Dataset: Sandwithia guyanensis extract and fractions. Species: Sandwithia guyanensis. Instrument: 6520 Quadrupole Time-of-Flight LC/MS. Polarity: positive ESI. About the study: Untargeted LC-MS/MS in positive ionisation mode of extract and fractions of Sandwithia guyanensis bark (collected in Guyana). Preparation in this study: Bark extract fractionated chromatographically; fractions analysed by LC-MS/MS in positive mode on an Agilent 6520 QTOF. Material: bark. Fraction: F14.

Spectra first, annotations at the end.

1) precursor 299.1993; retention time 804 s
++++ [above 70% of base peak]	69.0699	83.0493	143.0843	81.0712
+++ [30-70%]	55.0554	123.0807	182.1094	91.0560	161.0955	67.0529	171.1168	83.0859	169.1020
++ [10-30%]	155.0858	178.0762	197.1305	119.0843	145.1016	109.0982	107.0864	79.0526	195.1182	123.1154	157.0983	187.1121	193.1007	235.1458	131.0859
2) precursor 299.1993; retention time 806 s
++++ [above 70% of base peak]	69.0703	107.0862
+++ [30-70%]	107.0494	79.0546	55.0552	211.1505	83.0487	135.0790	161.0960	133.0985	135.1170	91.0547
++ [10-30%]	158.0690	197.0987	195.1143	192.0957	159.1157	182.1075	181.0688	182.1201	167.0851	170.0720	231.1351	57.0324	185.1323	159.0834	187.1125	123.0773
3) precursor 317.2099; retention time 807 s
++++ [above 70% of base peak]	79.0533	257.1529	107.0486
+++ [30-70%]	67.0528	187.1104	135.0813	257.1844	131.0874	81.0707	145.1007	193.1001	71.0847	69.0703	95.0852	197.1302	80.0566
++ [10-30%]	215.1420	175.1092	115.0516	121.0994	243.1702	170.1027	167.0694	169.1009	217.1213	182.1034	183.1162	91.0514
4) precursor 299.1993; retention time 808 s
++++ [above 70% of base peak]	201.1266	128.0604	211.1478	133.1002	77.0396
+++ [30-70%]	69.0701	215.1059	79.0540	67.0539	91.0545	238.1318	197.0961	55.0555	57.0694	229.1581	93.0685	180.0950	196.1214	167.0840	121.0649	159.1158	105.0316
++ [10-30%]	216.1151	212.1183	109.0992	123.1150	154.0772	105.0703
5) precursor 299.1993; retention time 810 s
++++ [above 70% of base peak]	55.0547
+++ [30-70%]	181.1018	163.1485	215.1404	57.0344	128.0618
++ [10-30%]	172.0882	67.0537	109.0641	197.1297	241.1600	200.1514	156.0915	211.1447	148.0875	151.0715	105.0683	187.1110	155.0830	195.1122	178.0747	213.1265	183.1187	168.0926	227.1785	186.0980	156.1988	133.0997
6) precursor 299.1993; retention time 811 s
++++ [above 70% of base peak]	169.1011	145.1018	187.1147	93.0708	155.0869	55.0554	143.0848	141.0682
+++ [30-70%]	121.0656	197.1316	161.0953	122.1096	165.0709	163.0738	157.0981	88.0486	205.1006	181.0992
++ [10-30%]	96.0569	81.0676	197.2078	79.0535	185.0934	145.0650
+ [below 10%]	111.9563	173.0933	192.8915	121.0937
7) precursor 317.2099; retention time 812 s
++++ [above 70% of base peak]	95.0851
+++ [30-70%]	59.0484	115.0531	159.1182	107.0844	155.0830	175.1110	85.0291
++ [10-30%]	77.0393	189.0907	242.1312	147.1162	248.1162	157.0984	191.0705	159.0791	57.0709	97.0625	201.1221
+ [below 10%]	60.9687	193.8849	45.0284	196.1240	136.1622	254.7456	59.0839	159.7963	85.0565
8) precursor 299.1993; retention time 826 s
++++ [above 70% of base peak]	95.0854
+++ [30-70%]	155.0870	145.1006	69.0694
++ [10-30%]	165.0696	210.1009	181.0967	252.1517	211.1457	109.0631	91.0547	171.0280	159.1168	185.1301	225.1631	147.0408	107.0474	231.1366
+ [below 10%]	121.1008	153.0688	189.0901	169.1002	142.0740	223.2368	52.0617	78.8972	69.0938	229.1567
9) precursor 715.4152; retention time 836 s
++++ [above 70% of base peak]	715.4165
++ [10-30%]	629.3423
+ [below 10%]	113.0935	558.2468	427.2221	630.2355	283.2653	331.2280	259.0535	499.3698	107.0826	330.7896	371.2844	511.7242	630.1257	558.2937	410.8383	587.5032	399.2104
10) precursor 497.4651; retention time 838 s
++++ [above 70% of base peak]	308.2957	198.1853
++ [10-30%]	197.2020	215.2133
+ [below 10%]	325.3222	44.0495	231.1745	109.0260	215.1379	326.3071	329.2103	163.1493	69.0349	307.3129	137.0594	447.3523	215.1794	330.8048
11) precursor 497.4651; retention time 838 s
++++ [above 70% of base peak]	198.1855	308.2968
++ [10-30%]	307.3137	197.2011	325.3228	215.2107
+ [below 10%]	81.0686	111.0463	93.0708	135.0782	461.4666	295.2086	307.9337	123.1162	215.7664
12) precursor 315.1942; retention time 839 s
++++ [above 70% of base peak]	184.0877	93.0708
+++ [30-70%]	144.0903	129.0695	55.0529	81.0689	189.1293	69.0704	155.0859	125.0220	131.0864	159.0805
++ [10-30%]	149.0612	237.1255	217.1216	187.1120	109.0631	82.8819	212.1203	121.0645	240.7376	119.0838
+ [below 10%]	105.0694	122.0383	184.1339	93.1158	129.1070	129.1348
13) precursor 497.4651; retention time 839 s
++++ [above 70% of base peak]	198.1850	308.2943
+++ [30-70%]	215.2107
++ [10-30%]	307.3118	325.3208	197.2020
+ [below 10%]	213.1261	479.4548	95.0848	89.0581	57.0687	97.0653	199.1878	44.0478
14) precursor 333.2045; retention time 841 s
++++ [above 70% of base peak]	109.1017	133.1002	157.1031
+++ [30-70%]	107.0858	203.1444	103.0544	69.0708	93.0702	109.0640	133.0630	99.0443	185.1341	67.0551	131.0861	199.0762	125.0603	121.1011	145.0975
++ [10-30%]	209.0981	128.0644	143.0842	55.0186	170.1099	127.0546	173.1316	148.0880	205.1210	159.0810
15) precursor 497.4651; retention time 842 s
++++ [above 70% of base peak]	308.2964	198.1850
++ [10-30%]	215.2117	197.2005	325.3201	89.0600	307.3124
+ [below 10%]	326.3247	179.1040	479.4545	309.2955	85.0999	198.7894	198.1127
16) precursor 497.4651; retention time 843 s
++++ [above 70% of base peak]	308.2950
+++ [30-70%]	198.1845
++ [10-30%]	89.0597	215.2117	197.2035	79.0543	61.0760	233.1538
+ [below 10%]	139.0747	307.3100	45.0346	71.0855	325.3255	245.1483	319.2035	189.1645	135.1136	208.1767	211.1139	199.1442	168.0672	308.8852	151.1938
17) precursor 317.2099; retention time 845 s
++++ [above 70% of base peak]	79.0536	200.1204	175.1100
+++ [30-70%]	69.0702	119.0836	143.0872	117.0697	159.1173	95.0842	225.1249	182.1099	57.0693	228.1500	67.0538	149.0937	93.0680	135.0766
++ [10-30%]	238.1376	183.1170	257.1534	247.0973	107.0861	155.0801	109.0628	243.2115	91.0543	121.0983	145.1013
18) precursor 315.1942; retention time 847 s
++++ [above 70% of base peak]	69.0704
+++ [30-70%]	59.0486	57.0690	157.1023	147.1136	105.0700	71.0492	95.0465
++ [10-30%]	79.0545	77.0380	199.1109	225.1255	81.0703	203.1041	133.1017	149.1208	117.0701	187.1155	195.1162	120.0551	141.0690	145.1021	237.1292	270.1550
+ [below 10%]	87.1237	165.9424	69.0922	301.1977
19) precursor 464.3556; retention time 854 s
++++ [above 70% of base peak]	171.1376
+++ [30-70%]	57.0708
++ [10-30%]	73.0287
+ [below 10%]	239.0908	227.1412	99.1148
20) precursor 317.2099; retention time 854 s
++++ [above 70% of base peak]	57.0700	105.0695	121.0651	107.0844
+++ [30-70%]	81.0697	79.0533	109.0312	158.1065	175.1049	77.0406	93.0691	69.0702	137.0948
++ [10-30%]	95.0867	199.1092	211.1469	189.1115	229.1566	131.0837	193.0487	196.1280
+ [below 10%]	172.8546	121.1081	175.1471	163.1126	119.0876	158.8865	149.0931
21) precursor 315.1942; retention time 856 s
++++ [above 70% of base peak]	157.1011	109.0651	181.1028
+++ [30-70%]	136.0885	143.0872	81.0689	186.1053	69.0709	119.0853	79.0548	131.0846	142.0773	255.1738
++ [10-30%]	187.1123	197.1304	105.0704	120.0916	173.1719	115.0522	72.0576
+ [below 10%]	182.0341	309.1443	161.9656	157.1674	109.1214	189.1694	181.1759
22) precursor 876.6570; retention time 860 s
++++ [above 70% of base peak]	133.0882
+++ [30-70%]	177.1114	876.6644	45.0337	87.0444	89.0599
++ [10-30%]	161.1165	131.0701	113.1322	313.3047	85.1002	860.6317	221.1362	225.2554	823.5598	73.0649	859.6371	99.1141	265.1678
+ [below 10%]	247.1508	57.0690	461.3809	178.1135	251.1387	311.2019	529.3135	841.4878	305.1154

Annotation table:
1 (299.1993): Ion formula C20H27O2+; adduct and structure open.
Annotated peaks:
  69.0699 = C5H9+
  83.0493 = C5H7O+
  83.0859 = C6H11+
  107.0864 = C8H11+ (C12H16O2 lost)
  123.0807 = C8H11O+ (C12H16O lost)
  131.0859 = C10H11+ (C10H16O2 lost)
  145.1016 = C11H13+ (C9H14O2 lost)
  155.0858 = C12H11+ (C8H16O2 lost)
  161.0955 = C11H13O+ (C9H14O lost)
  169.1020 = C13H13+ (C7H14O2 lost)
  171.1168 = C13H15+ (C7H12O2 lost)
  182.1094 = C14H14+•
  187.1121 = C13H15O+ (C7H12O lost)
2 (299.1993): Ion formula C20H27O2+; adduct and structure open.
Annotated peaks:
  55.0552 = C4H7+
  69.0703 = C5H9+
  79.0546 = C6H7+
  83.0487 = C5H7O+
  91.0547 = C7H7+
  107.0494 = C7H7O+ (C13H20O lost)
  107.0862 = C8H11+ (C12H16O2 lost)
  135.1170 = C10H15+ (C10H12O2 lost)
  161.0960 = C11H13O+ (C9H14O lost)
  167.0851 = C13H11+ (C7H16O2 lost)
  170.0720 = C12H10O+•
  185.1323 = C14H17+ (C6H10O2 lost)
  187.1125 = C13H15O+ (C7H12O lost)
3 (317.2099): Ion formula C20H29O3+; adduct and structure open.
Annotated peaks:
  69.0703 = C5H9+
  71.0847 = C5H11+
  79.0533 = C6H7+
  81.0707 = C6H9+
  95.0852 = C7H11+
  107.0486 = C7H7O+
  135.0813 = C9H11O+ (C11H18O2 lost)
  145.1007 = C11H13+ (C9H16O3 lost)
  167.0694 = C9H11O3+ (C11H18 lost)
  169.1009 = C13H13+ (C7H16O3 lost)
  183.1162 = C14H15+ (C6H14O3 lost)
  257.1529 = C17H21O2+ (C3H8O lost)
4 (299.1993): Ion formula C20H27O2+; adduct and structure open.
Annotated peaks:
  57.0694 = C4H9+
  67.0539 = C5H7+
  69.0701 = C5H9+
  79.0540 = C6H7+
  91.0545 = C7H7+
  105.0703 = C8H9+ (C12H18O2 lost)
  121.0649 = C8H9O+ (C12H18O lost)
  154.0772 = C12H10+•
  197.0961 = C14H13O+ (C6H14O lost)
  201.1266 = C14H17O+ (C6H10O lost)
  211.1478 = C16H19+ (C4H8O2 lost)
  215.1059 = C14H15O2+ (C6H12 lost)
  216.1151 = C14H16O2+•
  229.1581 = C16H21O+ (C4H6O lost)
5 (299.1993): Ion formula C20H27O2+; adduct and structure open.
Annotated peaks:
  55.0547 = C4H7+
  57.0344 = C3H5O+
  67.0537 = C5H7+
  109.0641 = C7H9O+ (C13H18O lost)
  128.0618 = C10H8+•
  148.0875 = C10H12O+•
  163.1485 = C12H19+ (C8H8O2 lost)
  168.0926 = C13H12+•
  172.0882 = C12H12O+•
  181.1018 = C14H13+ (C6H14O2 lost)
  187.1110 = C13H15O+ (C7H12O lost)
  213.1265 = C15H17O+ (C5H10O lost)
  227.1785 = C17H23+ (C3H4O2 lost)
6 (299.1993): Ion formula C20H27O2+; adduct and structure open.
Annotated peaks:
  79.0535 = C6H7+
  93.0708 = C7H9+
  121.0656 = C8H9O+ (C12H18O lost)
  143.0848 = C11H11+ (C9H16O2 lost)
  145.0650 = C10H9O+ (C10H18O lost)
  145.1018 = C11H13+ (C9H14O2 lost)
  161.0953 = C11H13O+ (C9H14O lost)
  169.1011 = C13H13+ (C7H14O2 lost)
  197.1316 = C15H17+ (C5H10O2 lost)
7 (317.2099): Ion formula C20H29O3+; adduct and structure open.
Annotated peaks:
  59.0484 = C3H7O+
  77.0393 = C6H5+
  85.0291 = C4H5O2+
  95.0851 = C7H11+
  147.1162 = C11H15+ (C9H14O3 lost)
  175.1110 = C12H15O+ (C8H14O2 lost)
  189.0907 = C12H13O2+ (C8H16O lost)
  191.0705 = C11H11O3+ (C9H18 lost)
  242.1312 = C16H18O2+•
8 (299.1993): Ion formula C20H27O2+; adduct and structure open.
Annotated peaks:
  69.0694 = C5H9+
  91.0547 = C7H7+
  95.0854 = C7H11+
  121.1008 = C9H13+ (C11H14O2 lost)
  145.1006 = C11H13+ (C9H14O2 lost)
  159.1168 = C12H15+ (C8H12O2 lost)
  189.0901 = C12H13O2+ (C8H14 lost)
  225.1631 = C17H21+ (C3H6O2 lost)
  252.1517 = C18H20O+•
9 (715.4152): No confident match or formula.
10 (497.4651): C30H61N2O3+; most likely C30H60N2O3 as [M+H]+. No structure assigned.
Possible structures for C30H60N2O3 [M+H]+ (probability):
  N-[2-(decanoylamino)ethyl]-12-hydroxyoctadecanamide, CCCCCCCCCC(=O)NCCNC(=O)CCCCCCCCCCC(O)CCCCCC 48%
  something else 52%
Annotated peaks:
  44.0495 = C2H6N+
  197.2020 = C12H25N2+
  198.1853 = C12H24NO+
  231.1745 = C16H23O+
  308.2957 = C20H38NO+ (C10H23NO2 lost)
  325.3222 = C20H41N2O+ (C10H20O2 lost)
11 (497.4651): No annotation.
12 (315.1942): Ion formula C20H27O3+; adduct and structure open.
Annotated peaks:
  69.0704 = C5H9+
  93.0708 = C7H9+
  105.0694 = C8H9+
  121.0645 = C8H9O+ (C12H18O2 lost)
  129.0695 = C10H9+ (C10H18O3 lost)
  131.0864 = C10H11+ (C10H16O3 lost)
  155.0859 = C12H11+ (C8H16O3 lost)
  159.0805 = C11H11O+ (C9H16O2 lost)
  184.0877 = C13H12O+•
  187.1120 = C13H15O+ (C7H12O2 lost)
  212.1203 = C15H16O+•
  217.1216 = C14H17O2+ (C6H10O lost)
13 (497.4651): C30H61N2O3+; most likely C30H60N2O3 as [M+H]+. No structure assigned.
Possible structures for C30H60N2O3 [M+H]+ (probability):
  N-[2-(decanoylamino)ethyl]-12-hydroxyoctadecanamide, CCCCCCCCCC(=O)NCCNC(=O)CCCCCCCCCCC(O)CCCCCC 48%
  something else 52%
Annotated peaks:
  95.0848 = C7H11+
  197.2020 = C12H25N2+
  198.1850 = C12H24NO+
  307.3118 = C20H39N2+ (C10H22O3 lost)
  308.2943 = C20H38NO+ (C10H23NO2 lost)
  325.3208 = C20H41N2O+ (C10H20O2 lost)
14 (333.2045): Ion formula C20H29O4+; adduct and structure open.
Annotated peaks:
  55.0186 = C3H3O+
  67.0551 = C5H7+
  69.0708 = C5H9+
  93.0702 = C7H9+
  99.0443 = C5H7O2+
  103.0544 = C8H7+
  107.0858 = C8H11+
  109.0640 = C7H9O+
  109.1017 = C8H13+
  121.1011 = C9H13+
  125.0603 = C7H9O2+
  127.0546 = C10H7+
  131.0861 = C10H11+
  148.0880 = C10H12O+•
  159.0810 = C11H11O+ (C9H18O3 lost)
  170.1099 = C13H14+•
  173.1316 = C13H17+ (C7H12O4 lost)
15 (497.4651): C30H61N2O3+; most likely C30H60N2O3 as [M+H]+. No structure assigned. Class: Fatty Acyls.
Possible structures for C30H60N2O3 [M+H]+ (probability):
  N-[2-(decanoylamino)ethyl]-12-hydroxyoctadecanamide, CCCCCCCCCC(=O)NCCNC(=O)CCCCCCCCCCC(O)CCCCCC 48%
  something else 52%
Annotated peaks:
  197.2005 = C12H25N2+
  198.1850 = C12H24NO+
  215.2117 = C12H27N2O+
  308.2964 = C20H38NO+ (C10H23NO2 lost)
  325.3201 = C20H41N2O+ (C10H20O2 lost)
16 (497.4651): C30H61N2O3+; most likely C30H60N2O3 as [M+H]+. No structure assigned. Class: Fatty Acyls.
Possible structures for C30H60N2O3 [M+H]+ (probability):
  N-[2-(decanoylamino)ethyl]-12-hydroxyoctadecanamide, CCCCCCCCCC(=O)NCCNC(=O)CCCCCCCCCCC(O)CCCCCC 48%
  something else 52%
Annotated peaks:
  61.0760 = C2H9N2+
  71.0855 = C5H11+
  79.0543 = C6H7+
  135.1136 = C5H15N2O2+
  139.0747 = C8H11O2+
  189.1645 = C14H21+
  198.1845 = C12H24NO+
  215.2117 = C12H27N2O+
  233.1538 = C15H21O2+
  307.3100 = C20H39N2+ (C10H22O3 lost)
  308.2950 = C20H38NO+ (C10H23NO2 lost)
17 (317.2099): Ion formula C20H29O3+; adduct and structure open.
Possible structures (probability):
  5,6-epoxyretinoate, CC(C=CC12OC1(C)CCCC2(C)C)=CC=CC(C)=CC(=O)O as [M+H]+ 23%
  PGI2, CCCCCC(O)C=CC1C(O)CC2OC(=CCCCC(=O)O)CC21 as [M+H-2H2O]+ 8%
  hydroxyretinoate, CC(C=CC1=C(C)C(O)CCC1(C)C)=CC=CC(C)=CC(=O)O as [M+H]+ 5%
  something else 64%
Annotated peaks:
  57.0693 = C4H9+
  67.0538 = C5H7+
  69.0702 = C5H9+
  79.0536 = C6H7+
  91.0543 = C7H7+
  107.0861 = C8H11+
  117.0697 = C9H9+
  145.1013 = C11H13+ (C9H16O3 lost)
  159.1173 = C12H15+ (C8H14O3 lost)
  182.1099 = C14H14+•
  183.1170 = C14H15+ (C6H14O3 lost)
  200.1204 = C14H16O+•
  228.1500 = C16H20O+•
  243.2115 = C18H27+ (C2H2O3 lost)
  257.1534 = C17H21O2+ (C3H8O lost)
18 (315.1942): Ion formula C20H27O3+; adduct and structure open.
Annotated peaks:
  57.0690 = C4H9+
  59.0486 = C3H7O+
  69.0704 = C5H9+
  71.0492 = C4H7O+
  77.0380 = C6H5+
  79.0545 = C6H7+
  81.0703 = C6H9+
  105.0700 = C8H9+
  117.0701 = C9H9+ (C11H18O3 lost)
  133.1017 = C10H13+ (C10H14O3 lost)
  141.0690 = C11H9+ (C9H18O3 lost)
  145.1021 = C11H13+ (C9H14O3 lost)
  195.1162 = C15H15+ (C5H12O3 lost)
  199.1109 = C14H15O+ (C6H12O2 lost)
19 (464.3556): Tetraethylene glycol di(2-ethylhexanoate), CCCCC(CC)C(=O)OCCOCCOCCOCCOC(=O)C(CC)CCCC; C24H46O7, [M+NH4]+. No standard was run. Class: Fatty Acyls.
Possible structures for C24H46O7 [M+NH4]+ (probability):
  Tetraethylene glycol di(2-ethylhexanoate), CCCCC(CC)C(=O)OCCOCCOCCOCCOC(=O)C(CC)CCCC 91%
  something else 9%
Annotated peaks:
  57.0708 = C4H9+ from *CCCC
  73.0287 = C3H5O2+
  171.1376 = C10H19O2+ from *CCOC(=O)C(CC)CCCC
20 (317.2099): Ion formula C20H29O3+; adduct and structure open.
Annotated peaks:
  57.0700 = C4H9+
  69.0702 = C5H9+
  79.0533 = C6H7+
  81.0697 = C6H9+
  93.0691 = C7H9+
  105.0695 = C8H9+
  121.0651 = C8H9O+ (C12H20O2 lost)
  163.1126 = C11H15O+ (C9H14O2 lost)
21 (315.1942): Ion formula C20H27O3+; adduct and structure open.
Annotated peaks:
  69.0709 = C5H9+
  79.0548 = C6H7+
  105.0704 = C8H9+
  109.0651 = C7H9O+
  119.0853 = C9H11+ (C11H16O3 lost)
  131.0846 = C10H11+ (C10H16O3 lost)
  136.0885 = C9H12O+•
  142.0773 = C11H10+•
  157.1011 = C12H13+ (C8H14O3 lost)
  187.1123 = C13H15O+ (C7H12O2 lost)
  255.1738 = C18H23O+ (C2H4O2 lost)
22 (876.6570): Ion formula C44H94NO15+; adduct and structure open.
Annotated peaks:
  45.0337 = C2H5O+
  57.0690 = C4H9+
  73.0649 = C4H9O+
  87.0444 = C4H7O2+
  89.0599 = C4H9O2+
  113.1322 = C8H17+
  131.0701 = C6H11O3+
  161.1165 = C8H17O3+
  177.1114 = C8H17O4+
  265.1678 = C15H23NO3+•
  311.2019 = C21H27O2+
  859.6371 = C44H91O15+ (NH3 lost)
  860.6317 = C43H90NO15+ (CH4 lost)
  876.6644 = C44H94NO15+ (precursor)
